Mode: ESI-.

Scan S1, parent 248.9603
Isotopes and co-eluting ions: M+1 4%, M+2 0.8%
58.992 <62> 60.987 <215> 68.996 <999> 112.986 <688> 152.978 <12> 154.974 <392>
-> Composition C4F6NaO4-; not identified further. Another ion of the same compound would help confirm this. It comes off at 399 s. Energy setting: 60.
Peaks:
  154.974 C2F4NaO2- (loss of C2F2O2)
  112.986 C2F3O2- (loss of C2F3NaO2)
  68.996 CF3- (loss of C3F3NaO4)

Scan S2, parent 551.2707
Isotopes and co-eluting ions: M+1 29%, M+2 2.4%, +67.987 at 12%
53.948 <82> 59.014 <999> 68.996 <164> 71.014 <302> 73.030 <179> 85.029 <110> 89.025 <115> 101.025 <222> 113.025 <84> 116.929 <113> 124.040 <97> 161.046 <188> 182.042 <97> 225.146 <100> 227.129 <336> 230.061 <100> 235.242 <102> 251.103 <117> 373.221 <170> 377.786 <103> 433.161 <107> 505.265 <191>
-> Composition C25H43O13-; not identified further. It comes off at 381 s. Energy setting: 60.
Peaks:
  505.265 C24H41O11- (loss of CH2O2)
  227.129 C12H19O4-
  161.046 C6H9O5-
  113.025 C5H5O3-
  101.025 C4H5O3-
  89.025 C3H5O3-
  85.029 C4H5O2-
  73.030 C3H5O2-
  71.014 C3H3O2-
  59.014 C2H3O2-

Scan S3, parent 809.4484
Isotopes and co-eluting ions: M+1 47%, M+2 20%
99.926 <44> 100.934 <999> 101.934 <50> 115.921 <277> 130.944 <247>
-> Not annotated. It comes off at 390 s. Energy setting: 60.

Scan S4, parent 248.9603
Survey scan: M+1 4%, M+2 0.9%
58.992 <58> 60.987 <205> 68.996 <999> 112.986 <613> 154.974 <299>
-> Composition C4F6NaO4-; not identified further. Another ion of the same compound would help confirm this. It comes off at 390 s. Energy setting: 60.
Peaks:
  154.974 C2F4NaO2- (loss of C2F2O2)
  112.986 C2F3O2- (loss of C2F3NaO2)
  68.996 CF3- (loss of C3F3NaO4)

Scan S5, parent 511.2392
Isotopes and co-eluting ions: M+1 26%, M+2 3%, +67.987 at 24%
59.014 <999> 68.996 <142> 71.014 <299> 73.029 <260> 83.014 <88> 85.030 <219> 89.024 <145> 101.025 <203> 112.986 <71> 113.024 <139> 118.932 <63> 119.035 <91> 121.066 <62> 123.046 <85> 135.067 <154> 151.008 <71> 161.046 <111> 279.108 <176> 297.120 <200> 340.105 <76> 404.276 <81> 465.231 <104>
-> Composition C22H39O13-; not identified further. It comes off at 396 s. Energy setting: 60.
Peaks:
  297.120 C11H21O9-
  161.046 C6H9O5-
  135.067 C5H11O4-
  123.046 C7H7O2-
  121.066 C8H9O-
  119.035 C4H7O4-
  113.024 C5H5O3-
  101.025 C4H5O3-
  89.024 C3H5O3-
  85.030 C4H5O2-
  83.014 C4H3O2-
  73.029 C3H5O2-
  71.014 C3H3O2-
  59.014 C2H3O2-

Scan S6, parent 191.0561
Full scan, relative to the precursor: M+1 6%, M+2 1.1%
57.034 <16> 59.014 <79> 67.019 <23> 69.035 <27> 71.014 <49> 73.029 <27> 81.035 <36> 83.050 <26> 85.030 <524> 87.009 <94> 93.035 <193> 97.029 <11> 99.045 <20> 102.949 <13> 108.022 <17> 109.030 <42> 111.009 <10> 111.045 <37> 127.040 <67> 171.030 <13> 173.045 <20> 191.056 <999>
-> Level 2: Quinic acid | C7H12O6 | [M-H]- | O=C(O)C1(O)CC(O)C(O)C(O)C1. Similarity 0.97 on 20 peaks. It comes off at 385 s. Energy setting: 60.
Peaks:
  191.056 C7H11O6- precursor
  173.045 C7H9O5- (loss of H2O)
  127.040 C6H7O3- (loss of CH2O2 + H2O)
  111.045 C6H7O2- (loss of CH4O4)
  109.030 C6H5O2- (loss of CH6O4)
  99.045 C5H7O2- (loss of C2H4O4)
  97.029 C5H5O2- (loss of C2H6O4)
  93.035 C6H5O- (loss of CH6O5)
  87.009 C3H3O3- (loss of C4H8O3)
  85.030 C4H5O2- (loss of C3H6O4)
  83.050 C5H7O- (loss of C2H4O5)
  81.035 C5H5O- (loss of C2H6O5)
  73.029 C3H5O2- (loss of C4H6O4)
  71.014 C3H3O2- (loss of C4H8O4)
  69.035 C4H5O- (loss of C3H6O5)
  67.019 C4H3O- (loss of C3H8O5)
  59.014 C2H3O2- acetate or sugar cross-ring ion
  57.034 C3H5O- (loss of C4H6O5)

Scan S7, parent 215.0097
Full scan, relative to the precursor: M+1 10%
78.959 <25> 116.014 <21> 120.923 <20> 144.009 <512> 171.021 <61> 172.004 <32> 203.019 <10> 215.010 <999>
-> C10H3N2O4-; most likely C10H4N2O4 as [M-H]-. No structure assigned. It comes off at 382 s. Energy setting: 60.
Structure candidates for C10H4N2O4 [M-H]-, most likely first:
  pyrrolo[3,4-f]isoindole-1,3,5,7-tetrone, O=c1[nH]c(=O)c2cc3c(=O)[nH]c(=O)c3cc12: 0.49
  pyrrolo[3,4-e]isoindole-1,3,6,8-tetrone, O=c1[nH]c(=O)c2c1ccc1c(=O)[nH]c(=O)c12: 0.11
  3,5-diiminofuro[3,4-f][2]benzofuran-1,7-dione, N=c1oc(=O)c2cc3c(=O)oc(=N)c3cc12: 0.04
  other: 0.36

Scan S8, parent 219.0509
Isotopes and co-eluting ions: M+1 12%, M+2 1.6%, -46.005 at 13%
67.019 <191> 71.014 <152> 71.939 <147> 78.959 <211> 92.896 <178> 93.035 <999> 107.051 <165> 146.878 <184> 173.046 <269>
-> Composition C8H11O7-; not identified further. It comes off at 395 s. Energy setting: 60.
Peaks:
  173.046 C7H9O5- (loss of CH2O2)
  107.051 C7H7O- (loss of CH4O6)
  93.035 C6H5O- (loss of C2H6O6)
  71.014 C3H3O2- (loss of C5H8O5)
  67.019 C4H3O- (loss of C4H8O6)

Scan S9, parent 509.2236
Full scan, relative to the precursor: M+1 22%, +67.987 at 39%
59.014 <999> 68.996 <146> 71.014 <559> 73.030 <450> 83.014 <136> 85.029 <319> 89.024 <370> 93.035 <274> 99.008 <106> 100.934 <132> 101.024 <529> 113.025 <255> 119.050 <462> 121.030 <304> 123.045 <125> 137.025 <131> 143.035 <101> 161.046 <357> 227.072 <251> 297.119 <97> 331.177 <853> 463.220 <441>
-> Composition C22H37O13-; not identified further. It comes off at 384 s. Energy setting: 60.
Peaks:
  463.220 C21H35O11- (loss of CH2O2)
  331.177 C16H27O7- (loss of C6H10O6)
  297.119 C11H21O9-
  227.072 C14H11O3-
  161.046 C6H9O5-
  143.035 C6H7O4-
  137.025 C7H5O3-
  123.045 C7H7O2-
  121.030 C7H5O2-
  119.050 C8H7O-
  113.025 C5H5O3-
  101.024 C4H5O3-
  99.008 C4H3O3-
  93.035 C6H5O-
  89.024 C3H5O3-
  85.029 C4H5O2-
  83.014 C4H3O2-
  73.030 C3H5O2-
  71.014 C3H3O2-
  59.014 C2H3O2-

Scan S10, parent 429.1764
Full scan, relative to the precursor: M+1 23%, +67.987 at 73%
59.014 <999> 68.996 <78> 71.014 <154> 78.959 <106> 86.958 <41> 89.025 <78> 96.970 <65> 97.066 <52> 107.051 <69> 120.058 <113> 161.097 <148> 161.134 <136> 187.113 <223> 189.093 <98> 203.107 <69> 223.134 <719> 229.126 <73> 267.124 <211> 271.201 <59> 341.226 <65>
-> Composition C20H29O10-; not identified further. It comes off at 378 s. Energy setting: 60.
Peaks:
  267.124 C14H19O5- (loss of C6H10O5)
  223.134 C13H19O3-
  203.107 C13H15O2-
  189.093 C12H13O2-
  187.113 C13H15O-
  161.134 C12H17-
  161.097 C11H13O-
  120.058 C8H8O-•
  107.051 C7H7O-
  97.066 C6H9O-
  89.025 C3H5O3-
  71.014 C3H3O2-
  59.014 C2H3O2-

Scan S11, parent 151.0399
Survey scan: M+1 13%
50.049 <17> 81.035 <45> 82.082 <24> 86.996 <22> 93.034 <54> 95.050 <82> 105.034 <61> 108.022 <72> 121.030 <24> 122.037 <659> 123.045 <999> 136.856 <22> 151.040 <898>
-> Composition C8H7O3-; not identified further. It comes off at 388 s. Energy setting: 60.
Peaks:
  151.040 C8H7O3- precursor
  123.045 C7H7O2- (loss of CO)
  122.037 C7H6O2-•
  105.034 C7H5O- (loss of CH2O2)
  95.050 C6H7O- (loss of C2O2)
  93.034 C6H5O- (loss of C2H2O2)
  81.035 C5H5O- (loss of C3H2O2)

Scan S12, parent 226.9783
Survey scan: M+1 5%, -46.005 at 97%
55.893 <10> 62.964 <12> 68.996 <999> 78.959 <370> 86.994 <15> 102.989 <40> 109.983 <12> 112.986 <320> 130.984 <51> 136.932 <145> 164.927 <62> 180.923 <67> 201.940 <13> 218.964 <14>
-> Composition C4HF6O4-; not identified further. Class: Carboxylic acids and derivatives. It comes off at 395 s. Energy setting: 60.
Peaks:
  112.986 C2F3O2- (loss of C2HF3O2)
  68.996 CF3- (loss of C3HF3O4)

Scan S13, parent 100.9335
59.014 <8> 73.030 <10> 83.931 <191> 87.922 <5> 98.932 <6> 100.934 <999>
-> No annotation. It comes off at 380 s. Energy setting: 60.

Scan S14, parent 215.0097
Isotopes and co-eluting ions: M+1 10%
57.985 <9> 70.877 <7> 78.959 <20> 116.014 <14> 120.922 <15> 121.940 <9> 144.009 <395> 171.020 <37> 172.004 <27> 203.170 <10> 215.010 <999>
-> C10H3N2O4-; most likely C10H4N2O4 as [M-H]-. No structure assigned. It comes off at 391 s. Energy setting: 60.
Structure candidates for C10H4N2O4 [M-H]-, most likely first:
  pyrrolo[3,4-f]isoindole-1,3,5,7-tetrone, O=c1[nH]c(=O)c2cc3c(=O)[nH]c(=O)c3cc12: 0.49
  pyrrolo[3,4-e]isoindole-1,3,6,8-tetrone, O=c1[nH]c(=O)c2c1ccc1c(=O)[nH]c(=O)c12: 0.11
  3,5-diiminofuro[3,4-f][2]benzofuran-1,7-dione, N=c1oc(=O)c2cc3c(=O)oc(=N)c3cc12: 0.04
  other: 0.36

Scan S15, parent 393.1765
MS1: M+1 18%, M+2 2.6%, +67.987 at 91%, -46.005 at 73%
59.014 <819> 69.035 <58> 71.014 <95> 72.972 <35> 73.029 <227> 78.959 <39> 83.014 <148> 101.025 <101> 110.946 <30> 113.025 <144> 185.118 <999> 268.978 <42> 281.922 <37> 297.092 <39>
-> Composition C17H29O10-; not identified further. It comes off at 402 s. Energy setting: 60.
Peaks:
  185.118 C10H17O3-
  113.025 C5H5O3-
  101.025 C4H5O3-
  83.014 C4H3O2-
  73.029 C3H5O2-
  71.014 C3H3O2-
  69.035 C4H5O-
  59.014 C2H3O2-

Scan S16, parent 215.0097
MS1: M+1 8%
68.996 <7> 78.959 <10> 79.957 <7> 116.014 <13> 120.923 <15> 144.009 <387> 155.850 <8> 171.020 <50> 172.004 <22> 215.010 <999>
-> C10H3N2O4-; most likely C10H4N2O4 as [M-H]-. No structure assigned. It comes off at 400 s. Energy setting: 60.
Structure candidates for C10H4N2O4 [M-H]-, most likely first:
  pyrrolo[3,4-f]isoindole-1,3,5,7-tetrone, O=c1[nH]c(=O)c2cc3c(=O)[nH]c(=O)c3cc12: 0.49
  pyrrolo[3,4-e]isoindole-1,3,6,8-tetrone, O=c1[nH]c(=O)c2c1ccc1c(=O)[nH]c(=O)c12: 0.11
  3,5-diiminofuro[3,4-f][2]benzofuran-1,7-dione, N=c1oc(=O)c2cc3c(=O)oc(=N)c3cc12: 0.04
  other: 0.36

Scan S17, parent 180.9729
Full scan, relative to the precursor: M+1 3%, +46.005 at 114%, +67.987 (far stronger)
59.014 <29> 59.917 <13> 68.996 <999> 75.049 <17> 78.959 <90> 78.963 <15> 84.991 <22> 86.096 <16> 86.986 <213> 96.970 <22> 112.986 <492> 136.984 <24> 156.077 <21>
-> No annotation. It comes off at 381 s. Energy setting: 60.

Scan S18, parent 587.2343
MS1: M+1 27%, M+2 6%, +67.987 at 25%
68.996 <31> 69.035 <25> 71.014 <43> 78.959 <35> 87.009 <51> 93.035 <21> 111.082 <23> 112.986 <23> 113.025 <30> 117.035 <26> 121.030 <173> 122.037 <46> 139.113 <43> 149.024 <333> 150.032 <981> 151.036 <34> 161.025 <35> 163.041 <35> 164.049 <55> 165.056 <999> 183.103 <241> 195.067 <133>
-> C27H39O14-; most likely C26H38O12 as [M+HCOO]-. No structure assigned. It comes off at 381 s. Energy setting: 60.
Peaks:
  195.067 C10H11O4-
  183.103 C10H15O3-
  165.056 C9H9O3-
  150.032 C8H6O3-•
  149.024 C8H5O3-
  139.113 C9H15O-
  121.030 C7H5O2-
  87.009 C3H3O3-
  71.014 C3H3O2-
Structure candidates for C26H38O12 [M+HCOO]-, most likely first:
  C=CC(C)(O)CCC=C(C)C(=O)OCC1OC(OCC(O)C(O)c2ccc(O)c(OC)c2)C(O)C(O)C1O: 0.10
  C=CC(C)(O)CCC=C(C)C(=O)OCC1OC(Oc2ccc(C(O)C(O)CO)cc2OC)C(O)C(O)C1O (in silico): 0.05
  other: 0.85

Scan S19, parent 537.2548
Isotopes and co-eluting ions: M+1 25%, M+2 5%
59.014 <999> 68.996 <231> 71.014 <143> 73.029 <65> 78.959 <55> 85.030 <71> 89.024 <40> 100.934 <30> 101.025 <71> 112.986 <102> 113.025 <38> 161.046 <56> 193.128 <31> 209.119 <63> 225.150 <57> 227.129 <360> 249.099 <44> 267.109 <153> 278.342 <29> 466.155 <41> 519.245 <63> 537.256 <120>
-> C24H41O13-; most likely C24H42O13 as [M-H]-. No structure assigned. It comes off at 384 s. Energy setting: 60.
Peaks:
  537.256 C24H41O13- precursor
  519.245 C24H39O12- (loss of H2O)
  267.109 C10H19O8-
  227.129 C12H19O4-
  225.150 C13H21O3-
  209.119 C12H17O3-
  161.046 C6H9O5-
  101.025 C4H5O3-
  85.030 C4H5O2-
  73.029 C3H5O2-
  71.014 C3H3O2-
  59.014 C2H3O2-

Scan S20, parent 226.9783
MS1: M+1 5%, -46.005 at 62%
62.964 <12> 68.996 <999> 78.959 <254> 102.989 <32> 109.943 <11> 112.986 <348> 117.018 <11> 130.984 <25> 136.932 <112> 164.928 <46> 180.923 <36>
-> Composition C4HF6O4-; not identified further. Class: Carboxylic acids and derivatives. It comes off at 386 s. Energy setting: 60.
Peaks:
  112.986 C2F3O2- (loss of C2HF3O2)
  68.996 CF3- (loss of C3HF3O4)

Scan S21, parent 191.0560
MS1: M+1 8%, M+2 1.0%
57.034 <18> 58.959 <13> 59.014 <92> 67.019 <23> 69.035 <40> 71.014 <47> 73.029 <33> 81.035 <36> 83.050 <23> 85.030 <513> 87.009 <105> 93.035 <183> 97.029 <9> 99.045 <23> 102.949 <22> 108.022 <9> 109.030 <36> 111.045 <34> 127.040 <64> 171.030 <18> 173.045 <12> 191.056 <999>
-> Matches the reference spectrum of Quinic acid. Formula C7H12O6, ion [M-H]-, structure OC1C(O)CC(O)(C(=O)O)CC1O. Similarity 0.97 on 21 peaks. It comes off at 394 s. Energy setting: 60.
Peaks:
  191.056 C7H11O6- precursor
  173.045 C7H9O5- (loss of H2O)
  127.040 C6H7O3- (loss of CH2O2 + H2O)
  111.045 C6H7O2- (loss of CH4O4)
  109.030 C6H5O2- (loss of CH6O4)
  99.045 C5H7O2- (loss of C2H4O4)
  97.029 C5H5O2- (loss of C2H6O4)
  93.035 C6H5O- (loss of CH6O5)
  87.009 C3H3O3- (loss of C4H8O3)
  85.030 C4H5O2- (loss of C3H6O4)
  83.050 C5H7O- (loss of C2H4O5)
  81.035 C5H5O- (loss of C2H6O5)
  73.029 C3H5O2- (loss of C4H6O4)
  71.014 C3H3O2- (loss of C4H8O4)
  69.035 C4H5O- (loss of C3H6O5)
  67.019 C4H3O- (loss of C3H8O5)
  59.014 C2H3O2- acetate or sugar cross-ring ion
  57.034 C3H5O- (loss of C4H6O5)

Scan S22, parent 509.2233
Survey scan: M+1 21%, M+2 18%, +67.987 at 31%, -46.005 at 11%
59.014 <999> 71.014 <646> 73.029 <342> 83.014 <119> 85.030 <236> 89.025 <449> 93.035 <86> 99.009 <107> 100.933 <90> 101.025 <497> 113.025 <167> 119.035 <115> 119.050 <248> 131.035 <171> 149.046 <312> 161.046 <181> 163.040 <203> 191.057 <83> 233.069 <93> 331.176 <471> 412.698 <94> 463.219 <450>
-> Composition C22H37O13-; not identified further. It comes off at 393 s. Energy setting: 60.
Peaks:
  463.219 C21H35O11- (loss of CH2O2)
  331.176 C16H27O7- (loss of C6H10O6)
  191.057 C7H11O6-
  163.040 C9H7O3-
  161.046 C6H9O5-
  149.046 C5H9O5-
  131.035 C5H7O4-
  119.050 C8H7O-
  119.035 C4H7O4-
  113.025 C5H5O3-
  101.025 C4H5O3-
  99.009 C4H3O3-
  93.035 C6H5O-
  89.025 C3H5O3-
  85.030 C4H5O2-
  83.014 C4H3O2-
  73.029 C3H5O2-
  71.014 C3H3O2-
  59.014 C2H3O2-

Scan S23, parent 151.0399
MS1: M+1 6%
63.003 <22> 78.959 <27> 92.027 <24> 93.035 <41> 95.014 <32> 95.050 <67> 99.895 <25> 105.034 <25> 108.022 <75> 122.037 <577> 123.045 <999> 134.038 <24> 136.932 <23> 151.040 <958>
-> Composition C8H7O3-; not identified further. It comes off at 379 s. Energy setting: 60.
Peaks:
  151.040 C8H7O3- precursor
  123.045 C7H7O2- (loss of CO)
  122.037 C7H6O2-•
  95.050 C6H7O- (loss of C2O2)
  93.035 C6H5O- (loss of C2H2O2)

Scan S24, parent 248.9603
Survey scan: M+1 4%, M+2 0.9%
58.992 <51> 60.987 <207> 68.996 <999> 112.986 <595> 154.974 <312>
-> Composition C4F6NaO4-; not identified further. Another ion of the same compound would help confirm this. It comes off at 381 s. Energy setting: 60.
Peaks:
  154.974 C2F4NaO2- (loss of C2F2O2)
  112.986 C2F3O2- (loss of C2F3NaO2)
  68.996 CF3- (loss of C3F3NaO4)

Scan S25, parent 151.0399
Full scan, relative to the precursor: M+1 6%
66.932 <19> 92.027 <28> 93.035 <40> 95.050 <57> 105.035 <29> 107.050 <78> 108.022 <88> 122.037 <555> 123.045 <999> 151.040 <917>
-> Composition C8H7O3-; not identified further. It comes off at 397 s. Energy setting: 60.
Peaks:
  151.040 C8H7O3- precursor
  123.045 C7H7O2- (loss of CO)
  122.037 C7H6O2-•
  107.050 C7H7O- (loss of CO2)
  95.050 C6H7O- (loss of C2O2)
  93.035 C6H5O- (loss of C2H2O2)

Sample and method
Mass spectrometer: Thermo Q Exactive Orbitrap
Study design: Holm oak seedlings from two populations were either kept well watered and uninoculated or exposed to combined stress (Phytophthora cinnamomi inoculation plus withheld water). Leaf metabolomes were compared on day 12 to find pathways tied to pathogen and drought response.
Run details: run type: pooled QC; method: negative mode; chromatography: Reversed phase; ACQUITY UPLC BEH C18 (100 x 2.1mm,1.7um); material: Plant
Study: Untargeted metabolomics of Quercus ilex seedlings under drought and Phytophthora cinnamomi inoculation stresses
